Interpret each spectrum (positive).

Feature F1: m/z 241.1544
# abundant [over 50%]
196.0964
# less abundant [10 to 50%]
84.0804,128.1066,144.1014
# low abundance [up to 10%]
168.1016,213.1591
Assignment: Ion formula C12H21N2O3+; adduct and structure open. Estimated probability 0.95. RT 1.5 min.

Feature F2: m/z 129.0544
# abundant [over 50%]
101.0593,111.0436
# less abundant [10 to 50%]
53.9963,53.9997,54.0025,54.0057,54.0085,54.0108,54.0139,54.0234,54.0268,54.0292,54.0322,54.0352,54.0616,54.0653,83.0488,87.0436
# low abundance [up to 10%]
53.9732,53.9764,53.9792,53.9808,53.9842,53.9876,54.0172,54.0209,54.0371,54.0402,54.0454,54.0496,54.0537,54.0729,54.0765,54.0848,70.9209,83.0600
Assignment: Fragment formulas: 111.0436 C6H7O2+, 101.0593 C5H9O2+, 87.0436 C4H7O2+, 83.0488 C5H7O+. Ion formula C6H9O3+; adduct and structure open. Estimated probability 0.99. RT 3.2 min.

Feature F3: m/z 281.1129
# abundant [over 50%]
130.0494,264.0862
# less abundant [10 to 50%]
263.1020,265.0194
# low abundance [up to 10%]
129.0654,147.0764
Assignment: Fragments: 264.0862 C13H14NO5+, 263.1020 C13H15N2O4+, 130.0494 C5H8NO3+, 129.0654 C5H9N2O2+. Ion C13H17N2O5+, likely [M+H]+ of C13H16N2O5; structure open. Class: Carboxylic acids and derivatives. Estimated probability 0.98. RT 3.6 min.

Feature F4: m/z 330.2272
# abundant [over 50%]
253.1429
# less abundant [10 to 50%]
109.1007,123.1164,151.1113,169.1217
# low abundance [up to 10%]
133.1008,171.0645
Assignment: Main product ions: 253.1429 C14H21O4+, 151.1113 C10H15O+. Ion formula C17H32NO5+; adduct and structure open. Class: Fatty Acyls. Estimated probability 1.00. RT 5.5 min.

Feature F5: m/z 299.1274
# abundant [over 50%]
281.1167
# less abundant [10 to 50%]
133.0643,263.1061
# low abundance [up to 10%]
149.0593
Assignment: Fragment formulas: 281.1167 C18H17O3+, 263.1061 C18H15O2+. Ion formula C18H19O4+; adduct and structure open. Estimated probability 1.00. RT 6.8 min.

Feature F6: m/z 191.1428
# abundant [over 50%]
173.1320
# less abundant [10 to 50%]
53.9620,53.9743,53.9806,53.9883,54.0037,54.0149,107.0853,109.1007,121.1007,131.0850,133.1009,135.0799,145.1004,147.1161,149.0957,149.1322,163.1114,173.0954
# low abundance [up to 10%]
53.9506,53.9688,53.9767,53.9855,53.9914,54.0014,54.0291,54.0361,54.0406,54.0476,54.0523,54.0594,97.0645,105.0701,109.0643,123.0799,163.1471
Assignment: Main product ions: 173.1320 C13H17+, 147.1161 C11H15+, 145.1004 C11H13+, 135.0799 C9H11O+, 133.1009 C10H13+, 121.1007 C9H13+. Ion formula C13H19O+; adduct and structure open. Estimated probability 1.00. RT 6.8 min.

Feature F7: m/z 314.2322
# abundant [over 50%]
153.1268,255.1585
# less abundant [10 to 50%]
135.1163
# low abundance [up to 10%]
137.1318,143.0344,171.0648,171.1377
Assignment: Main product ions: 255.1585 C14H23O4+, 171.1377 C10H19O2+, 153.1268 C10H17O+, 135.1163 C10H15+. Ion formula C17H32NO4+; adduct and structure open. Class: Fatty Acyls. Estimated probability 1.00. RT 7.7 min.

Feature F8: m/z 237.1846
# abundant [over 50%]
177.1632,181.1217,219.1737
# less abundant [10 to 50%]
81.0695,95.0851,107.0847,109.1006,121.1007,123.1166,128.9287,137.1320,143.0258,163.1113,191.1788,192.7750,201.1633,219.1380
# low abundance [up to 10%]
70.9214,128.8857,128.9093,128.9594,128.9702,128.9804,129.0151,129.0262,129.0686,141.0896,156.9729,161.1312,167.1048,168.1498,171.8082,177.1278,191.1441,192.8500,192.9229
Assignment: Main product ions: 219.1737 C15H23O+, 181.1217 C11H17O2+. Ion formula C15H25O2+; adduct and structure open. Estimated probability 1.00. RT 7.8 min.

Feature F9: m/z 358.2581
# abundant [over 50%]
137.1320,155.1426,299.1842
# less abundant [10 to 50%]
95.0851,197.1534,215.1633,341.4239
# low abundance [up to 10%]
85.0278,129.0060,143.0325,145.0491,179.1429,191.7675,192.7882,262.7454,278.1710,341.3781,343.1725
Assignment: Fragment formulas: 299.1842 C16H27O5+, 155.1426 C10H19O+, 137.1320 C10H17+. Ion formula C19H36NO5+; adduct and structure open. Estimated probability 0.99. RT 8.1 min.

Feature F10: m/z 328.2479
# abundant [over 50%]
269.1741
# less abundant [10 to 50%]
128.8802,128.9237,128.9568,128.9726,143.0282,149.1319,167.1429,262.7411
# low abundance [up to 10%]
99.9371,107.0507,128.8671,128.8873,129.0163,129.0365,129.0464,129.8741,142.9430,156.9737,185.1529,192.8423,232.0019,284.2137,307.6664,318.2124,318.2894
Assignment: Main product ions: 269.1741 C15H25O4+, 185.1529 C11H21O2+, 167.1429 C11H19O+, 149.1319 C11H17+. Ion formula C18H34NO4+; adduct and structure open. Class: Fatty Acyls. Estimated probability 0.97. RT 8.5 min.

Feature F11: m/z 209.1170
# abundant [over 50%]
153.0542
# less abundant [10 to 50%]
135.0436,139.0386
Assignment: Assigned ions: 153.0542 C8H9O3+, 139.0386 C7H7O3+, 135.0436 C8H7O2+. Ion formula C12H17O3+; adduct and structure open. Estimated probability 1.00. RT 8.6 min.

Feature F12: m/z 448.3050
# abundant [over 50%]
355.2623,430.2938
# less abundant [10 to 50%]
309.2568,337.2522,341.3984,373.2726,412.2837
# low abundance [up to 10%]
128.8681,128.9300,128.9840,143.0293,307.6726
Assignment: Fragments: 430.2938 C26H40NO4+, 355.2623 C24H35O2+, 309.2568 C23H33+. Ion C26H42NO5+, likely [M+H]+ of C26H41NO5; structure open. Class: Steroids and steroid derivatives. Estimated probability 0.91. RT 9.1 min.
Candidates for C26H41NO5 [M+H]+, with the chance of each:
CC(CCC(=O)NCC(=O)O)C1CCC2C3CCC4CC(O)CCC4(C)C3CC(=O)C12C (in silico) 0.18
not listed 0.82

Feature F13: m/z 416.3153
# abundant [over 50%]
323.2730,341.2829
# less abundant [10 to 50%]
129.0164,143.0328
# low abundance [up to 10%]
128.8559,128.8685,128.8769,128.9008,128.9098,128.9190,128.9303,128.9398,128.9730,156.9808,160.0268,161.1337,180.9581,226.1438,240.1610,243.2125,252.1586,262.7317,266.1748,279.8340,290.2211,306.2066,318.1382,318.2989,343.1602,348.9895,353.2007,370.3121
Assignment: Fragments: 341.2829 C24H37O+, 323.2730 C24H35+. Ion formula C26H42NO3+; adduct and structure open. Class: Steroids and steroid derivatives. Estimated probability 1.00. RT 9.4 min.

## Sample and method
Organism or sample type: Homo sapiens
Instrument: LTQ Orbitrap
Time: 120 min
Treatment: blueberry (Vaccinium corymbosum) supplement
Material: urine
Method: positive ionization, DDA, LTQ Orbitrap
Data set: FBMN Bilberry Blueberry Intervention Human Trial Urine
